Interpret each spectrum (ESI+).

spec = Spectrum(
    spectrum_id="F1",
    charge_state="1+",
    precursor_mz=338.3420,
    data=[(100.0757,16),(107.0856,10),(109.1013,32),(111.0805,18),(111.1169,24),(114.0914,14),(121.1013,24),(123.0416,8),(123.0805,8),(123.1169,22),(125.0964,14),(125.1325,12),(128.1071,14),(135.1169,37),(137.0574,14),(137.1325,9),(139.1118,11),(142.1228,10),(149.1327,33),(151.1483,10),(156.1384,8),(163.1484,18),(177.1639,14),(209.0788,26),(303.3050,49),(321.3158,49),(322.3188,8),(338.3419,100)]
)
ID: The precursor loses H3N (ammonia) to 321.3158. Level 3: C22H43NO | [M+H]+ | FA 22:1 amide or isomer. Double-bond position and branching are not determined. tR 496 s.

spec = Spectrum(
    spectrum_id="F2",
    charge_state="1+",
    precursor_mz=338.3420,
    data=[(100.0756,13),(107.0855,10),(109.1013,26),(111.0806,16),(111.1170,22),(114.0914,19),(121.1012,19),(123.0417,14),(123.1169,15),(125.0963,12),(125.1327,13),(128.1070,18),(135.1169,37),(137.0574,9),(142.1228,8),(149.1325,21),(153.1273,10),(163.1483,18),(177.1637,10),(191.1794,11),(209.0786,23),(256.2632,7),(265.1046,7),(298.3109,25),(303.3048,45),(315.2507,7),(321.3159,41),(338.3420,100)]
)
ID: Tentative: FA 22:1 amide (C22H43NO, [M+H]+). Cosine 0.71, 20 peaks. tR 524 s.

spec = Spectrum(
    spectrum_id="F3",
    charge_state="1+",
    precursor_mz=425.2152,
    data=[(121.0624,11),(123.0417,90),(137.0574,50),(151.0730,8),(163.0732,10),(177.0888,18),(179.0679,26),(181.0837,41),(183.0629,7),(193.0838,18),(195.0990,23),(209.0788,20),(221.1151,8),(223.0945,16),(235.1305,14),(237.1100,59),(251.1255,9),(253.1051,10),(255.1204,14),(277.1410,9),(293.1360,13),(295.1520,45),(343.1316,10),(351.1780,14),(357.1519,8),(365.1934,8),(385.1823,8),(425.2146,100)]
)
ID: Main product ions: 295.1520 C14H24NaO5+, 237.1100 C11H18NaO4+, 195.0990 C9H16NaO3+, 193.0838 C9H14NaO3+, 179.0679 C8H12NaO3+, 177.0888 C9H14NaO2+. C20H34NaO8+; most likely C20H34O8 as [M+Na]+. No structure assigned. Confidence 0.91. tR 641 s.

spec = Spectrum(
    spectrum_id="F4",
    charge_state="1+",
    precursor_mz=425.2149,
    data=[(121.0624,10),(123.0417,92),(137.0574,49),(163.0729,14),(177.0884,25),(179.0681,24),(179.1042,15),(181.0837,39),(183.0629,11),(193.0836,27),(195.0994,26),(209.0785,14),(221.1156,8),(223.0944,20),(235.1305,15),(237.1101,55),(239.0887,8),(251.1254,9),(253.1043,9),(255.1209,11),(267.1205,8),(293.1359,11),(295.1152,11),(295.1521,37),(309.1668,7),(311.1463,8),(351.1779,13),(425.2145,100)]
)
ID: Assigned ions: 295.1521 C14H24NaO5+, 237.1101 C11H18NaO4+. C20H34NaO8+; most likely C20H34O8 as [M+Na]+. No structure assigned. Confidence 0.91. tR 590 s.

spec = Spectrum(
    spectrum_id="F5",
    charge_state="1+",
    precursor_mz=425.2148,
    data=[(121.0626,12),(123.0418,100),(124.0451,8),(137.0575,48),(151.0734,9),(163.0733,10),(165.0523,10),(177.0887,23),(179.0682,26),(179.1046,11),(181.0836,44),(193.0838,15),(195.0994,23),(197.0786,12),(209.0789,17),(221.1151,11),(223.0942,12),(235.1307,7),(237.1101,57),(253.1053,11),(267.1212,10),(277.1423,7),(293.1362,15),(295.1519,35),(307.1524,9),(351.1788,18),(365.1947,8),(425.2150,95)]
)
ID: Assigned ions: 295.1519 C14H24NaO5+, 237.1101 C11H18NaO4+. C20H34NaO8+; most likely C20H34O8 as [M+Na]+. No structure assigned. Confidence 0.92. tR 585 s.

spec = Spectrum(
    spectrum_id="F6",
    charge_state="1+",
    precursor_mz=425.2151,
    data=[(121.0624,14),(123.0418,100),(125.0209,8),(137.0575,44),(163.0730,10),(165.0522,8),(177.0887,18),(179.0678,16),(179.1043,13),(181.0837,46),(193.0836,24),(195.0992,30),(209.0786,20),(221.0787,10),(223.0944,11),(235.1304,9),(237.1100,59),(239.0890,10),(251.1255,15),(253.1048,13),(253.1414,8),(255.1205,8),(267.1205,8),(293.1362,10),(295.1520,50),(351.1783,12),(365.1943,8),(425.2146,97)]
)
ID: Main product ions: 295.1520 C14H24NaO5+, 237.1100 C11H18NaO4+, 195.0992 C9H16NaO3+, 193.0836 C9H14NaO3+, 179.0678 C8H12NaO3+, 177.0887 C9H14NaO2+. C20H34NaO8+; most likely C20H34O8 as [M+Na]+. No structure assigned. Confidence 0.92. tR 611 s.

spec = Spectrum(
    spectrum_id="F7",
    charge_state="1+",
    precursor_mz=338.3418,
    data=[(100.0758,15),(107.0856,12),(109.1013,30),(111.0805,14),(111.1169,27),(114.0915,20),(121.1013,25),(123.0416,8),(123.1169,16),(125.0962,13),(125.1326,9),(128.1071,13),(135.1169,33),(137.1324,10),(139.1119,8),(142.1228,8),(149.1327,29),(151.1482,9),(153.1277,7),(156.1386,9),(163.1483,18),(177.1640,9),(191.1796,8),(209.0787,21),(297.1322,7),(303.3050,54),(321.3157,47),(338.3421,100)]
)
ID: Assigned ions: 321.3157 C22H41O+, 303.3050 C22H39+, 135.1169 C10H15+, 109.1013 C8H13+. C22H43NO, [M+H]+: FA 22:1 amide or an isomer (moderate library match). tR 506 s.

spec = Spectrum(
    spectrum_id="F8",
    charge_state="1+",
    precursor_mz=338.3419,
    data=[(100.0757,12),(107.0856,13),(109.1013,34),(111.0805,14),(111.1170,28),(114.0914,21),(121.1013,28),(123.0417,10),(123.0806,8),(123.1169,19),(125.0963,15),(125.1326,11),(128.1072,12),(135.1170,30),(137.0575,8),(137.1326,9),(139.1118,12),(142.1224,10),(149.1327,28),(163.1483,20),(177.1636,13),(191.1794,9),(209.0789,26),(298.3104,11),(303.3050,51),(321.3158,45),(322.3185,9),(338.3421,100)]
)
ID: Assigned ions: 321.3158 C22H41O+, 303.3050 C22H39+, 109.1013 C8H13+. [M+H]+ of C22H43NO. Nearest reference: FA 22:1 amide; the fit is partial. tR 501 s.

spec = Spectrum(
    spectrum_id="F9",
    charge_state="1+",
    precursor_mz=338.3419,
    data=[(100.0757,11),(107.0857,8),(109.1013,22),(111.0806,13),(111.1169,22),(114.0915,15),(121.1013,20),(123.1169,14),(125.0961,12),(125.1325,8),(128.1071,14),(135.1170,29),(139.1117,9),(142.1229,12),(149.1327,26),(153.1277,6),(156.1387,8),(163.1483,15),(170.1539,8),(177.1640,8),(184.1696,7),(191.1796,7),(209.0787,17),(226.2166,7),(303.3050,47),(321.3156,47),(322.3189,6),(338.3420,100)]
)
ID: Fragment formulas: 321.3156 C22H41O+, 303.3050 C22H39+. Level 3: C22H43NO | [M+H]+ | FA 22:1 amide or isomer. tR 539 s.

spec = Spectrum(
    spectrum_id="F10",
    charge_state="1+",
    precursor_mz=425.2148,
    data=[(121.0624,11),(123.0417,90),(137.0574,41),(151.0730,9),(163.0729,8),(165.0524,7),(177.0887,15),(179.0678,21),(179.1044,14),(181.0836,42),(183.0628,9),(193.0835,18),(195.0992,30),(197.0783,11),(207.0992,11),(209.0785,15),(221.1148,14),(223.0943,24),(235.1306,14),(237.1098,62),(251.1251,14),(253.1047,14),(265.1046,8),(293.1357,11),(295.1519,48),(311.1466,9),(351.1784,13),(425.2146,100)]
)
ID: Fragment formulas: 295.1519 C14H24NaO5+, 237.1098 C11H18NaO4+, 195.0992 C9H16NaO3+. C20H34NaO8+; most likely C20H34O8 as [M+Na]+. No structure assigned. Confidence 0.92. tR 630 s.

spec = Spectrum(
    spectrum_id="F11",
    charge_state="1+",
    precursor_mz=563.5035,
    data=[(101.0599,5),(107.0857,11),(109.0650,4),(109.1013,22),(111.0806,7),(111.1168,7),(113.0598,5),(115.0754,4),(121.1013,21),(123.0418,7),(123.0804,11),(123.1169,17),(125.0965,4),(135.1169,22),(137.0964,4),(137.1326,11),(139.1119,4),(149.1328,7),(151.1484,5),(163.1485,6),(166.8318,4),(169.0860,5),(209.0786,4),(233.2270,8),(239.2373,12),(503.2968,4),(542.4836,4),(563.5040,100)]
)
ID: Main product ions: 239.2373 C16H31O+, 135.1169 C10H15+, 123.1169 C9H15+, 123.0804 C8H11O+, 121.1013 C9H13+, 109.1013 C8H13+. Formula only (level 4): ion C36H67O4+; adduct uncertain. tR 485 s.

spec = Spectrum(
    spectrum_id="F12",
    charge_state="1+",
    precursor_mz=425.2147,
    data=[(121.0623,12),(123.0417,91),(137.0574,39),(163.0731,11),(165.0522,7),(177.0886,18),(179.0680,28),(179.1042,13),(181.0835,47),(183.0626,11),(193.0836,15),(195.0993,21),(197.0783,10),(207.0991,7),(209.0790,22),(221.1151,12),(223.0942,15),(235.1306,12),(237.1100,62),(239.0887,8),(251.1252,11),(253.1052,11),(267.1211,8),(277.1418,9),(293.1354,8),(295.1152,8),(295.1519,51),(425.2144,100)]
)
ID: Peaks explained: 295.1519 C14H24NaO5+, 237.1100 C11H18NaO4+, 195.0993 C9H16NaO3+, 179.0680 C8H12NaO3+. C20H34NaO8+; most likely C20H34O8 as [M+Na]+. No structure assigned. Confidence 0.92. tR 635 s.

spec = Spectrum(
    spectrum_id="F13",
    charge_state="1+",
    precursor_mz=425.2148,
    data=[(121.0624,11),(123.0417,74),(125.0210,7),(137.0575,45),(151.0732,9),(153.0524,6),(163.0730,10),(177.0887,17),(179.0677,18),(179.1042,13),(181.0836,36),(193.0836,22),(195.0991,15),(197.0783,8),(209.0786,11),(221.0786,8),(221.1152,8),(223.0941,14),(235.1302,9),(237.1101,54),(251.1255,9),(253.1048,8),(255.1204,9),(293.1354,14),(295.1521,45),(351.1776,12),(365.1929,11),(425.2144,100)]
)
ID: Fragments: 295.1521 C14H24NaO5+, 237.1101 C11H18NaO4+. C20H34NaO8+; most likely C20H34O8 as [M+Na]+. No structure assigned. Confidence 0.92. tR 618 s.

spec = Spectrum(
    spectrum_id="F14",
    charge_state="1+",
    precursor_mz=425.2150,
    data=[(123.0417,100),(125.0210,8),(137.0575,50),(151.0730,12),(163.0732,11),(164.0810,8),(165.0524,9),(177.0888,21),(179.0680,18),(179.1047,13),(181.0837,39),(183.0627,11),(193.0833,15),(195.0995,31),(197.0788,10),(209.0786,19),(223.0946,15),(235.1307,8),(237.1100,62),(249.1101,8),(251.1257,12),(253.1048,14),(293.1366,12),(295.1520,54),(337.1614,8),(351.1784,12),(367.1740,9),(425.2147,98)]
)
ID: Assigned ions: 295.1520 C14H24NaO5+, 237.1100 C11H18NaO4+, 195.0995 C9H16NaO3+. C20H34NaO8+; most likely C20H34O8 as [M+Na]+. No structure assigned. Confidence 0.91. tR 572 s.

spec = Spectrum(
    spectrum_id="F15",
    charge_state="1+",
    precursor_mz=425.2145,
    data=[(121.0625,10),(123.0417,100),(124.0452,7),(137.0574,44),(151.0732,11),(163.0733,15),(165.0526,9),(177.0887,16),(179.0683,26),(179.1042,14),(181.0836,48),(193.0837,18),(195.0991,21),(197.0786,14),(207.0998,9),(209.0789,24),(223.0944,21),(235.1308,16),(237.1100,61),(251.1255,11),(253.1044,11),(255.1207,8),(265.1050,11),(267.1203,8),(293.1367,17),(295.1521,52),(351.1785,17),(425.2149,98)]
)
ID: Main product ions: 295.1521 C14H24NaO5+, 237.1100 C11H18NaO4+, 195.0991 C9H16NaO3+, 179.0683 C8H12NaO3+. C20H34NaO8+; most likely C20H34O8 as [M+Na]+. No structure assigned. Confidence 0.92. tR 598 s.

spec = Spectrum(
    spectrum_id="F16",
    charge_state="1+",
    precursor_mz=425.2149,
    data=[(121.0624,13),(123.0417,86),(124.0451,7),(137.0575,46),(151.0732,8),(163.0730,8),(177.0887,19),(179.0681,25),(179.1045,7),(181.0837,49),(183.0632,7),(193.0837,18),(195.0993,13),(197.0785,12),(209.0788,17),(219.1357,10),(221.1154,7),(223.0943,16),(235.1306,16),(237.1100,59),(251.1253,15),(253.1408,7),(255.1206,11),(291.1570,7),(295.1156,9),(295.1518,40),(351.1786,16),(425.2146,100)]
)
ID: Assigned ions: 295.1518 C14H24NaO5+, 237.1100 C11H18NaO4+. C20H34NaO8+; most likely C20H34O8 as [M+Na]+. No structure assigned. Confidence 0.90. tR 554 s.

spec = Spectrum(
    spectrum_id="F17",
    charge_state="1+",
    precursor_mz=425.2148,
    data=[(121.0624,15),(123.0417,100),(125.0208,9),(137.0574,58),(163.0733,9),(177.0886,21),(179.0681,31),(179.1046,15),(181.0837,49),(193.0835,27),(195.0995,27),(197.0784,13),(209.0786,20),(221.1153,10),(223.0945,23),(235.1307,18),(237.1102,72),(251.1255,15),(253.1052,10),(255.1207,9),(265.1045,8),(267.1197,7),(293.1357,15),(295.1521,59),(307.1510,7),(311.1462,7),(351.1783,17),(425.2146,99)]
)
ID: Fragment formulas: 295.1521 C14H24NaO5+, 237.1102 C11H18NaO4+. C20H34NaO8+; most likely C20H34O8 as [M+Na]+. No structure assigned. Confidence 0.92. tR 562 s.

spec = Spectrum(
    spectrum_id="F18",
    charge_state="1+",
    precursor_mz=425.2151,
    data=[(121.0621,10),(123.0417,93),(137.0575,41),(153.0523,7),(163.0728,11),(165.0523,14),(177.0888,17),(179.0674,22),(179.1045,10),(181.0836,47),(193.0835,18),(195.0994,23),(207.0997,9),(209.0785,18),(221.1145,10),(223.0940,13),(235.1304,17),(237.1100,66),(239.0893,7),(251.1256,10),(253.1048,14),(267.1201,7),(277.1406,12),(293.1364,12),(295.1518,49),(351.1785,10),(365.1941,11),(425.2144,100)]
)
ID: C20H34NaO8+; most likely C20H34O8 as [M+Na]+. No structure assigned. Confidence 0.92. tR 538 s.

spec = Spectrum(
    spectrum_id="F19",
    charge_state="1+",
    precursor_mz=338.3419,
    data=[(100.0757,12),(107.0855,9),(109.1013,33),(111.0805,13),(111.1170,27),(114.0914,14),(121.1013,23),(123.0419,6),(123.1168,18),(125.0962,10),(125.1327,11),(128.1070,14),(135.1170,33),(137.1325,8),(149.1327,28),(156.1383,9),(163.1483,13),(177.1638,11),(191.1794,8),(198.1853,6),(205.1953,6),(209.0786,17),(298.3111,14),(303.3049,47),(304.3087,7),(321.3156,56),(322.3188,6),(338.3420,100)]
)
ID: The precursor loses H3N (ammonia) to 321.3156. Level 3: C22H43NO | [M+H]+ | FA 22:1 amide or isomer. tR 516 s.

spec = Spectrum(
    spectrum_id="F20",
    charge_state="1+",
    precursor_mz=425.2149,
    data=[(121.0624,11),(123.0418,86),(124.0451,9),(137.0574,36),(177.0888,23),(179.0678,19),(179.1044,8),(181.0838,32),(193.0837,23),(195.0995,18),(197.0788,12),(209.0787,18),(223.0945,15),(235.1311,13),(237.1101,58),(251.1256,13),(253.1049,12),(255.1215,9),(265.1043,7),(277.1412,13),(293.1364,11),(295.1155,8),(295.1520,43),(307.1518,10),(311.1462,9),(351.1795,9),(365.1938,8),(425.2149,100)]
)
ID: Fragment formulas: 295.1520 C14H24NaO5+, 237.1101 C11H18NaO4+, 193.0837 C9H14NaO3+, 177.0888 C9H14NaO2+. C20H34NaO8+; most likely C20H34O8 as [M+Na]+. No structure assigned. Confidence 0.92. tR 625 s.

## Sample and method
Instrument: Q Exactive
Run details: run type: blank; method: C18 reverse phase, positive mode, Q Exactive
Dataset: Populus trees 153 microbial isolates
